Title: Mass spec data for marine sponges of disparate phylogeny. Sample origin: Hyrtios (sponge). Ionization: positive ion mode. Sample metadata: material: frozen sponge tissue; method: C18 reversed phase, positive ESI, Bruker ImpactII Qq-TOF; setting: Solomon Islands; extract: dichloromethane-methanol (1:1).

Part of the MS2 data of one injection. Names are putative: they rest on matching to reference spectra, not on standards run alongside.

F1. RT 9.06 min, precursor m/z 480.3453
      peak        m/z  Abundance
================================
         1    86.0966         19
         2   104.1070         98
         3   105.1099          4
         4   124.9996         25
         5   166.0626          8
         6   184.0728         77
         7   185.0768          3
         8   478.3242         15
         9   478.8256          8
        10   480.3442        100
C24H51NO6P+; most likely C24H50NO6P as [M+H]+. No structure assigned. Class: Glycerophospholipids.
Assigned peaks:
  86.0966 C5H12N+
  104.1070 C5H14NO+
  124.9996 C2H6O4P+
  166.0626 C5H13NO3P+
  184.0728 C5H15NO4P+
  480.3442 C24H51NO6P+ (precursor)

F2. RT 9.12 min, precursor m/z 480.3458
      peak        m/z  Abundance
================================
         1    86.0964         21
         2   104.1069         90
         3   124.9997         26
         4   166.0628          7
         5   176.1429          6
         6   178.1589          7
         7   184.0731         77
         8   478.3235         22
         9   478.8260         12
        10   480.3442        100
C24H51NO6P+; most likely C24H50NO6P as [M+H]+. No structure assigned. Class: Glycerophospholipids.
Assigned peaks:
  86.0964 C5H12N+
  104.1069 C5H14NO+
  124.9997 C2H6O4P+
  166.0628 C5H13NO3P+
  176.1429 C12H18N+
  178.1589 C12H20N+
  184.0731 C5H15NO4P+
  480.3442 C24H51NO6P+ (precursor)

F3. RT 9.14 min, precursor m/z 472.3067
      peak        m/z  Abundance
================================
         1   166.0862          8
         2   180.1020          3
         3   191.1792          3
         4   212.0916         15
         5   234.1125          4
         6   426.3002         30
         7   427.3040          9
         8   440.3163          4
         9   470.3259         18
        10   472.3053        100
C28H42NO5+; most likely C28H41NO5 as [M+H]+. No structure assigned.
Assigned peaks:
  166.0862 C9H12NO2+
  180.1020 C10H14NO2+
  212.0916 C10H14NO4+
  234.1125 C13H16NO3+
  426.3002 C27H40NO3+ (CH2O2 lost)
  472.3053 C28H42NO5+ (precursor)

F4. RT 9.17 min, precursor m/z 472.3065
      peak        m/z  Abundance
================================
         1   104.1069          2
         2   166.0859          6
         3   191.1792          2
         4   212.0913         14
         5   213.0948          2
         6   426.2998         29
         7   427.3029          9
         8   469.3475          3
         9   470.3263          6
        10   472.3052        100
C28H42NO5+; most likely C28H41NO5 as [M+H]+. No structure assigned.
Assigned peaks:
  104.1069 C5H14NO+
  166.0859 C9H12NO2+
  212.0913 C10H14NO4+
  426.2998 C27H40NO3+ (CH2O2 lost)
  472.3052 C28H42NO5+ (precursor)

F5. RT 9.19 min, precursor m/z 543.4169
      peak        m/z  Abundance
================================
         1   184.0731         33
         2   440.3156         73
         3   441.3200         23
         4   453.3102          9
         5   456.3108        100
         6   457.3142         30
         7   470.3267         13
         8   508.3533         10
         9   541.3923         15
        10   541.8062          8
No confident match or formula.

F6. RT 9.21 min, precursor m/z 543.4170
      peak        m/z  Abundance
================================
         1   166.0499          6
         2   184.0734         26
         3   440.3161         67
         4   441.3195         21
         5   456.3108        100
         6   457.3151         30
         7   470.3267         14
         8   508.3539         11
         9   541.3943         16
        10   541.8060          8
Unknown.

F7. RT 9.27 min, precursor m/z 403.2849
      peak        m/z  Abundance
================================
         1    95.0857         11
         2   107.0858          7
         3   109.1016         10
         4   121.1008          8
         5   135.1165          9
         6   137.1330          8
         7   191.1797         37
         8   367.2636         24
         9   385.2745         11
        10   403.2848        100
C25H39O4+; most likely C25H38O4 as [M+H]+. No structure assigned.
Assigned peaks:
  95.0857 C7H11+
  107.0858 C8H11+
  109.1016 C8H13+
  121.1008 C9H13+
  135.1165 C10H15+
  137.1330 C10H17+
  367.2636 C25H35O2+ (2 H2O lost)
  385.2745 C25H37O3+ (H2O lost)
  403.2848 C25H39O4+ (precursor)

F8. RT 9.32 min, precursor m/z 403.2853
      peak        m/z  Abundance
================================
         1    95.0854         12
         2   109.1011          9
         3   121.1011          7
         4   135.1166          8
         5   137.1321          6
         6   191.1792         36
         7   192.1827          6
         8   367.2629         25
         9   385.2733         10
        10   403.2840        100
C25H39O4+; most likely C25H38O4 as [M+H]+. No structure assigned.
Assigned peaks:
  95.0854 C7H11+
  109.1011 C8H13+
  121.1011 C9H13+
  135.1166 C10H15+
  137.1321 C10H17+
  367.2629 C25H35O2+ (2 H2O lost)
  385.2733 C25H37O3+ (H2O lost)
  403.2840 C25H39O4+ (precursor)

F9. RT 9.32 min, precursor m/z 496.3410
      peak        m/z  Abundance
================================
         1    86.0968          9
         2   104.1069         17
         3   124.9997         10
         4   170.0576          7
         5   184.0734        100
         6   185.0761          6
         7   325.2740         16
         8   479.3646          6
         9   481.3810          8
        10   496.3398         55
Fragments are those of a lysophosphatidylcholine. Mass fits LPC 16:0, C24H50NO7P, as [M+H]+.
Assigned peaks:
  86.0968 C5H12N+
  104.1069 C5H14NO+
  124.9997 C2H6O4P+
  170.0576 C4H13NO4P+
  184.0734 C5H15NO4P+
  325.2740 C20H37O3+ (C4H14NO4P lost)
  496.3398 C24H51NO7P+ (precursor)

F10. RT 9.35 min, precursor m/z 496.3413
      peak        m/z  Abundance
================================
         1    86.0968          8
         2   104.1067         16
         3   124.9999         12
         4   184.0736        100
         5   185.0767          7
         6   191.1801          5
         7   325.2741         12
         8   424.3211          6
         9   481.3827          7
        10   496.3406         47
Lipid: LPC 16:0 (C24H50NO7P, [M+H]+).
Assigned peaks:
  86.0968 C5H12N+
  104.1067 C5H14NO+
  124.9999 C2H6O4P+
  184.0736 C5H15NO4P+
  325.2741 C20H37O3+ (C4H14NO4P lost)
  496.3406 C24H51NO7P+ (precursor)

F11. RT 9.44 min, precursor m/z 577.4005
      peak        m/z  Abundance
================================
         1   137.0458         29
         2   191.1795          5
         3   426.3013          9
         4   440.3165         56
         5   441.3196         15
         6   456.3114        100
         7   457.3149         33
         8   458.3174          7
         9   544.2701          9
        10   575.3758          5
Unknown.

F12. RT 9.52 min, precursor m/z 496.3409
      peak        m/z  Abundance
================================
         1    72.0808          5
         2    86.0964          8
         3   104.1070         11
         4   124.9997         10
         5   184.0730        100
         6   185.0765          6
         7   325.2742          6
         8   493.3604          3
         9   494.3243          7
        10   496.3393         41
LPC 16:0, C24H50NO7P, [M+H]+; lysophosphatidylcholine by its class-specific fragments. Branching and the place of the chain on the backbone are not determined.
Assigned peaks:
  72.0808 C4H10N+
  86.0964 C5H12N+
  104.1070 C5H14NO+
  124.9997 C2H6O4P+
  184.0730 C5H15NO4P+
  325.2742 C20H37O3+ (C4H14NO4P lost)
  496.3393 C24H51NO7P+ (precursor)

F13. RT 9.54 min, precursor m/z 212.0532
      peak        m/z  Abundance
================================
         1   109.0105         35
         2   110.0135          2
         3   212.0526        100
The ion is C13H10NS+. Class: Benzothiazoles.
Assigned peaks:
  109.0105 C6H5S+ (C7H5N lost)
  212.0526 C13H10NS+ (precursor)

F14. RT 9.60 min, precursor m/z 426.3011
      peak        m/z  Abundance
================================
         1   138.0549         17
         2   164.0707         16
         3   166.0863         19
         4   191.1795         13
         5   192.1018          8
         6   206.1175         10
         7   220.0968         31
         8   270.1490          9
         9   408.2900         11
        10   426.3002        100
The ion is C27H40NO3+.
Assigned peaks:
  138.0549 C7H8NO2+
  164.0707 C9H10NO2+
  166.0863 C9H12NO2+
  192.1018 C11H14NO2+
  206.1175 C12H16NO2+
  220.0968 C12H14NO3+
  270.1490 C17H20NO2+ (C10H20O lost)
  408.2900 C27H38NO2+ (H2O lost)
  426.3002 C27H40NO3+ (precursor)

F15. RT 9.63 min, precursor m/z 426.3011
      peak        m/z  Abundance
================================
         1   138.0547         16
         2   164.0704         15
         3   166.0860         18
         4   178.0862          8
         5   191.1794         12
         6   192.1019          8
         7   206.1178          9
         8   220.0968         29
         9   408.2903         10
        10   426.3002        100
The ion is C27H40NO3+.
Assigned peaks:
  138.0547 C7H8NO2+
  164.0704 C9H10NO2+
  166.0860 C9H12NO2+
  178.0862 C10H12NO2+
  192.1019 C11H14NO2+
  206.1178 C12H16NO2+
  220.0968 C12H14NO3+
  408.2903 C27H38NO2+ (H2O lost)
  426.3002 C27H40NO3+ (precursor)

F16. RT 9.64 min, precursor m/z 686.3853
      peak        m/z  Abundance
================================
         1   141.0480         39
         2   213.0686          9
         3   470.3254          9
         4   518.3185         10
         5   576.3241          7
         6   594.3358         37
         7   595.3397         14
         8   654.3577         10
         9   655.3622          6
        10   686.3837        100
No confident match or formula.

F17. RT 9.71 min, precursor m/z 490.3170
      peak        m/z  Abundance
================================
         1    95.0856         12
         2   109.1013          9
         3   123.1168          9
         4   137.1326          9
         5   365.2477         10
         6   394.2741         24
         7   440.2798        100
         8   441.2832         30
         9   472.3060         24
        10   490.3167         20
C28H44NO6+; most likely C28H43NO6 as [M+H]+. No structure assigned.
Assigned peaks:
  95.0856 C7H11+
  109.1013 C8H13+
  123.1168 C9H15+
  137.1326 C10H17+
  365.2477 C25H33O2+ (C3H11NO4 lost)
  394.2741 C26H36NO2+ (C2H8O4 lost)
  440.2798 C27H38NO4+ (CH6O2 lost)
  472.3060 C28H42NO5+ (H2O lost)
  490.3167 C28H44NO6+ (precursor)

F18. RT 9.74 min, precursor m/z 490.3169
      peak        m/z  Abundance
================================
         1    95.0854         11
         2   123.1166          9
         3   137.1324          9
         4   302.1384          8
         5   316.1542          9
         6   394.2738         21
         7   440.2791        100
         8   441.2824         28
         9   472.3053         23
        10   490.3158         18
The ion is C28H44NO6+.
Assigned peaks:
  95.0854 C7H11+
  123.1166 C9H15+
  137.1324 C10H17+
  302.1384 C17H20NO4+ (C11H24O2 lost)
  316.1542 C18H22NO4+ (C10H22O2 lost)
  394.2738 C26H36NO2+ (C2H8O4 lost)
  440.2791 C27H38NO4+ (CH6O2 lost)
  472.3053 C28H42NO5+ (H2O lost)
  490.3158 C28H44NO6+ (precursor)

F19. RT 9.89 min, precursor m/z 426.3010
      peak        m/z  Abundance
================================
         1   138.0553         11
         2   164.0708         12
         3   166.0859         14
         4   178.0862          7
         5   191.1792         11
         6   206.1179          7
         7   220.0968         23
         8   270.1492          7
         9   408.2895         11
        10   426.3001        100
The ion is C27H40NO3+.
Assigned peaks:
  138.0553 C7H8NO2+
  164.0708 C9H10NO2+
  166.0859 C9H12NO2+
  178.0862 C10H12NO2+
  206.1179 C12H16NO2+
  220.0968 C12H14NO3+
  270.1492 C17H20NO2+ (C10H20O lost)
  408.2895 C27H38NO2+ (H2O lost)
  426.3001 C27H40NO3+ (precursor)

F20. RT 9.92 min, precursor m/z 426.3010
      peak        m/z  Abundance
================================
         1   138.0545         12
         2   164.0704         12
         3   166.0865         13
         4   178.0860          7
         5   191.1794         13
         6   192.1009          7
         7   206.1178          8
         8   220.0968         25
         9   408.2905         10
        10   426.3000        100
The ion is C27H40NO3+.
Assigned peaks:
  138.0545 C7H8NO2+
  164.0704 C9H10NO2+
  166.0865 C9H12NO2+
  178.0860 C10H12NO2+
  192.1009 C11H14NO2+
  206.1178 C12H16NO2+
  220.0968 C12H14NO3+
  408.2905 C27H38NO2+ (H2O lost)
  426.3000 C27H40NO3+ (precursor)

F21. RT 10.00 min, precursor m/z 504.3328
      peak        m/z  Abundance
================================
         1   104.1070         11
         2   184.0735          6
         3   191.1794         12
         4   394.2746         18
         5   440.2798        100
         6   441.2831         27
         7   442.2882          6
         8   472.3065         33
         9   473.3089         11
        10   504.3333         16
C29H46NO6+; most likely C29H45NO6 as [M+H]+. No structure assigned.
Assigned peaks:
  104.1070 C5H14NO+
  394.2746 C26H36NO2+ (C3H10O4 lost)
  440.2798 C27H38NO4+ (C2H8O2 lost)
  472.3065 C28H42NO5+ (CH4O lost)
  504.3333 C29H46NO6+ (precursor)

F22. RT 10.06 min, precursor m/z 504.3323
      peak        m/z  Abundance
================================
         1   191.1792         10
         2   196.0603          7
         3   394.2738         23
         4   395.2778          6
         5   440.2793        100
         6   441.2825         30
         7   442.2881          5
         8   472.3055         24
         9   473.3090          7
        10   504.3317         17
C29H46NO6+; most likely C29H45NO6 as [M+H]+. No structure assigned.
Assigned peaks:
  196.0603 C9H10NO4+
  394.2738 C26H36NO2+ (C3H10O4 lost)
  440.2793 C27H38NO4+ (C2H8O2 lost)
  472.3055 C28H42NO5+ (CH4O lost)
  504.3317 C29H46NO6+ (precursor)

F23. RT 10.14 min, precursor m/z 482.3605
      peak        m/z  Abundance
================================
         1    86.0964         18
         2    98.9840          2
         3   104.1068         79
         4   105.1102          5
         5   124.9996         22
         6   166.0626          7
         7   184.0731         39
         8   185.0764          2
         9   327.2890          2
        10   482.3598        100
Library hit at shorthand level: LPC O-16:0 | C24H52NO6P | [M+H]+. Belongs to ether lysophosphatidylcholine.
Assigned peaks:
  86.0964 C5H12N+
  98.9840 H4O4P+
  104.1068 C5H14NO+
  124.9996 C2H6O4P+
  166.0626 C5H13NO3P+
  184.0731 C5H15NO4P+
  482.3598 C24H53NO6P+ (precursor)

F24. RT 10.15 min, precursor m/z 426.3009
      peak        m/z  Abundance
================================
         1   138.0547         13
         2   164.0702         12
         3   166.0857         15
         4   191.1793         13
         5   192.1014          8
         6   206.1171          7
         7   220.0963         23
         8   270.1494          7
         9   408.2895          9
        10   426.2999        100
The ion is C27H40NO3+.
Assigned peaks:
  138.0547 C7H8NO2+
  164.0702 C9H10NO2+
  166.0857 C9H12NO2+
  192.1014 C11H14NO2+
  206.1171 C12H16NO2+
  220.0963 C12H14NO3+
  270.1494 C17H20NO2+ (C10H20O lost)
  408.2895 C27H38NO2+ (H2O lost)
  426.2999 C27H40NO3+ (precursor)

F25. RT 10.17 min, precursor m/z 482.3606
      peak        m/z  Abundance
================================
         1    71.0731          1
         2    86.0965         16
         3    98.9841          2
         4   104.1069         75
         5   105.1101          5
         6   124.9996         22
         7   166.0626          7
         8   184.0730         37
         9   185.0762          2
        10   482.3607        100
C24H52NO6P, seen as [M+H]+: LPC O-16:0. The spectrum gives chain length, not branching or attachment site. Compound class: ether lysophosphatidylcholine.
Assigned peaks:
  86.0965 C5H12N+
  98.9841 H4O4P+
  104.1069 C5H14NO+
  124.9996 C2H6O4P+
  166.0626 C5H13NO3P+
  184.0730 C5H15NO4P+
  482.3607 C24H53NO6P+ (precursor)

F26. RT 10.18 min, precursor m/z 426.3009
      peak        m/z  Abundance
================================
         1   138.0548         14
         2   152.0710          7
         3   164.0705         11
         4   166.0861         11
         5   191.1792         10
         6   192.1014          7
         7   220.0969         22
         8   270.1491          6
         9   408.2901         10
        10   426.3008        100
The ion is C27H40NO3+.
Assigned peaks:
  138.0548 C7H8NO2+
  152.0710 C8H10NO2+
  164.0705 C9H10NO2+
  166.0861 C9H12NO2+
  192.1014 C11H14NO2+
  220.0969 C12H14NO3+
  270.1491 C17H20NO2+ (C10H20O lost)
  408.2901 C27H38NO2+ (H2O lost)
  426.3008 C27H40NO3+ (precursor)

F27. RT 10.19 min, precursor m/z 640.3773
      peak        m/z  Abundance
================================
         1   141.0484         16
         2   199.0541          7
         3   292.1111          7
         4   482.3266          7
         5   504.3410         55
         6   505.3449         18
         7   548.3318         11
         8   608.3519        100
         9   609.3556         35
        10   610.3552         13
Not annotated.

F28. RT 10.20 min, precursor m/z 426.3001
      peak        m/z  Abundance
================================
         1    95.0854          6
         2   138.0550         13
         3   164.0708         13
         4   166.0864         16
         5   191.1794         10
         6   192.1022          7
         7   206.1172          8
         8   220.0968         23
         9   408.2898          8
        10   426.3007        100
The ion is C27H40NO3+.
Assigned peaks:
  95.0854 C7H11+
  138.0550 C7H8NO2+
  164.0708 C9H10NO2+
  166.0864 C9H12NO2+
  192.1022 C11H14NO2+
  206.1172 C12H16NO2+
  220.0968 C12H14NO3+
  408.2898 C27H38NO2+ (H2O lost)
  426.3007 C27H40NO3+ (precursor)

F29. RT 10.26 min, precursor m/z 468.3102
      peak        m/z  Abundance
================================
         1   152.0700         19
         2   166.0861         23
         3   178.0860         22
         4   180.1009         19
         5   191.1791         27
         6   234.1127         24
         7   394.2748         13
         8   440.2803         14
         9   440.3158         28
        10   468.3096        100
The ion is C29H42NO4+.
Assigned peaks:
  152.0700 C8H10NO2+
  166.0861 C9H12NO2+
  178.0860 C10H12NO2+
  180.1009 C10H14NO2+
  234.1127 C13H16NO3+
  394.2748 C26H36NO2+ (C3H6O2 lost)
  440.2803 C27H38NO4+ (C2H4 lost)
  440.3158 C28H42NO3+ (CO lost)
  468.3096 C29H42NO4+ (precursor)

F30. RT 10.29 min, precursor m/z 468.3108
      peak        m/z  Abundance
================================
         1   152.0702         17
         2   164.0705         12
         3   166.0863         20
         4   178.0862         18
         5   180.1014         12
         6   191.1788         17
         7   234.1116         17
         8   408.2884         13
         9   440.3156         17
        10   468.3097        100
The ion is C29H42NO4+.
Assigned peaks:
  152.0702 C8H10NO2+
  164.0705 C9H10NO2+
  166.0863 C9H12NO2+
  178.0862 C10H12NO2+
  180.1014 C10H14NO2+
  234.1116 C13H16NO3+
  408.2884 C27H38NO2+ (C2H4O2 lost)
  440.3156 C28H42NO3+ (CO lost)
  468.3097 C29H42NO4+ (precursor)

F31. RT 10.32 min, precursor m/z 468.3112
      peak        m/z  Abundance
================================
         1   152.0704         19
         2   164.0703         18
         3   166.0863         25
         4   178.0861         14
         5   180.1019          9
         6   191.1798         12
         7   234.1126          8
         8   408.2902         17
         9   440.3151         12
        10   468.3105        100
The ion is C29H42NO4+. Class: Prenol lipids.
Assigned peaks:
  152.0704 C8H10NO2+
  164.0703 C9H10NO2+
  166.0863 C9H12NO2+
  178.0861 C10H12NO2+
  180.1019 C10H14NO2+
  234.1126 C13H16NO3+
  408.2902 C27H38NO2+ (C2H4O2 lost)
  440.3151 C28H42NO3+ (CO lost)
  468.3105 C29H42NO4+ (precursor)

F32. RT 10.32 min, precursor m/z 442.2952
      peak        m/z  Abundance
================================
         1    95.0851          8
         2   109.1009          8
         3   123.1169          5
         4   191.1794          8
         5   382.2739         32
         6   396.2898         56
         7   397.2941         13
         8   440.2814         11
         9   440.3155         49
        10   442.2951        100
C27H40NO4+; most likely C27H39NO4 as [M+H]+. No structure assigned.
Assigned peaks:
  95.0851 C7H11+
  109.1009 C8H13+
  123.1169 C9H15+
  382.2739 C25H36NO2+ (C2H4O2 lost)
  396.2898 C26H38NO2+ (CH2O2 lost)
  442.2951 C27H40NO4+ (precursor)

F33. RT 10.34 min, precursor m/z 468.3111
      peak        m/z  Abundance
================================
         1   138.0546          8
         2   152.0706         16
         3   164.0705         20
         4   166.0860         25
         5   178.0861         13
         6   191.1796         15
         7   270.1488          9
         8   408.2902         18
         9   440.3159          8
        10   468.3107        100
The ion is C29H42NO4+. Class: Prenol lipids.
Assigned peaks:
  138.0546 C7H8NO2+
  152.0706 C8H10NO2+
  164.0705 C9H10NO2+
  166.0860 C9H12NO2+
  178.0861 C10H12NO2+
  270.1488 C17H20NO2+ (C12H22O2 lost)
  408.2902 C27H38NO2+ (C2H4O2 lost)
  440.3159 C28H42NO3+ (CO lost)
  468.3107 C29H42NO4+ (precursor)

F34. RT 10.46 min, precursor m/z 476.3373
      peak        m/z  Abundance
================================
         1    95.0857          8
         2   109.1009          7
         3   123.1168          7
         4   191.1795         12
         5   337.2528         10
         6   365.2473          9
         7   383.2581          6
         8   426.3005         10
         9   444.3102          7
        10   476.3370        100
The ion is C28H46NO5+.
Assigned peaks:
  95.0857 C7H11+
  109.1009 C8H13+
  123.1168 C9H15+
  365.2473 C25H33O2+ (C3H13NO3 lost)
  383.2581 C25H35O3+ (C3H11NO2 lost)
  426.3005 C27H40NO3+ (CH6O2 lost)
  444.3102 C27H42NO4+ (CH4O lost)
  476.3370 C28H46NO5+ (precursor)

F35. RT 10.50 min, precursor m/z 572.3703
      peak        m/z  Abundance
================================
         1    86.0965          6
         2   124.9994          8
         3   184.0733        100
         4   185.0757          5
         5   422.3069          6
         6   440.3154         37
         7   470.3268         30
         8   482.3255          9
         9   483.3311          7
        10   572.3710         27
The ion is C30H55NO7P+. Class: Glycerophospholipids.
Assigned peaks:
  86.0965 C5H12N+
  124.9994 C2H6O4P+
  184.0733 C5H15NO4P+
  440.3154 C28H42NO3+ (C2H13O4P lost)
  470.3268 C29H44NO4+ (CH11O3P lost)
  572.3710 C30H55NO7P+ (precursor)

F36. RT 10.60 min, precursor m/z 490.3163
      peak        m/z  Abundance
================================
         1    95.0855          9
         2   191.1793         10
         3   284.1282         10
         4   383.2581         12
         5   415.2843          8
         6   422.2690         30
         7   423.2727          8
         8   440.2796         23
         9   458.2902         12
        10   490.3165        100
The ion is C28H44NO6+.
Assigned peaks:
  95.0855 C7H11+
  383.2581 C25H35O3+ (C3H9NO3 lost)
  415.2843 C26H39O4+ (C2H5NO2 lost)
  422.2690 C27H36NO3+ (CH8O3 lost)
  440.2796 C27H38NO4+ (CH6O2 lost)
  458.2902 C27H40NO5+ (CH4O lost)
  490.3165 C28H44NO6+ (precursor)

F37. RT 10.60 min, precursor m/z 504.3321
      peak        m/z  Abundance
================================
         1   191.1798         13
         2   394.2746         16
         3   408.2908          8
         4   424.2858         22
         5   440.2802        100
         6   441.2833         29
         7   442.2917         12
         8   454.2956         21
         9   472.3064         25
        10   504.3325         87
The ion is C29H46NO6+.
Assigned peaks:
  394.2746 C26H36NO2+ (C3H10O4 lost)
  408.2908 C27H38NO2+ (C2H8O4 lost)
  424.2858 C27H38NO3+ (C2H8O3 lost)
  440.2802 C27H38NO4+ (C2H8O2 lost)
  442.2917 C27H40NO4+ (C2H6O2 lost)
  454.2956 C28H40NO4+ (CH6O2 lost)
  472.3064 C28H42NO5+ (CH4O lost)
  504.3325 C29H46NO6+ (precursor)

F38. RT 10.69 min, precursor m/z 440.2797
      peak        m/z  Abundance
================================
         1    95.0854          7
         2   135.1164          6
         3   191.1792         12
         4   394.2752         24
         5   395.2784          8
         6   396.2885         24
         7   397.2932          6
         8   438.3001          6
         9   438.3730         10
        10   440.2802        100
Tentative composition C27H38NO4+.
Assigned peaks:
  95.0854 C7H11+
  135.1164 C10H15+
  394.2752 C26H36NO2+ (CH2O2 lost)
  396.2885 C26H38NO2+ (CO2 lost)
  440.2802 C27H38NO4+ (precursor)
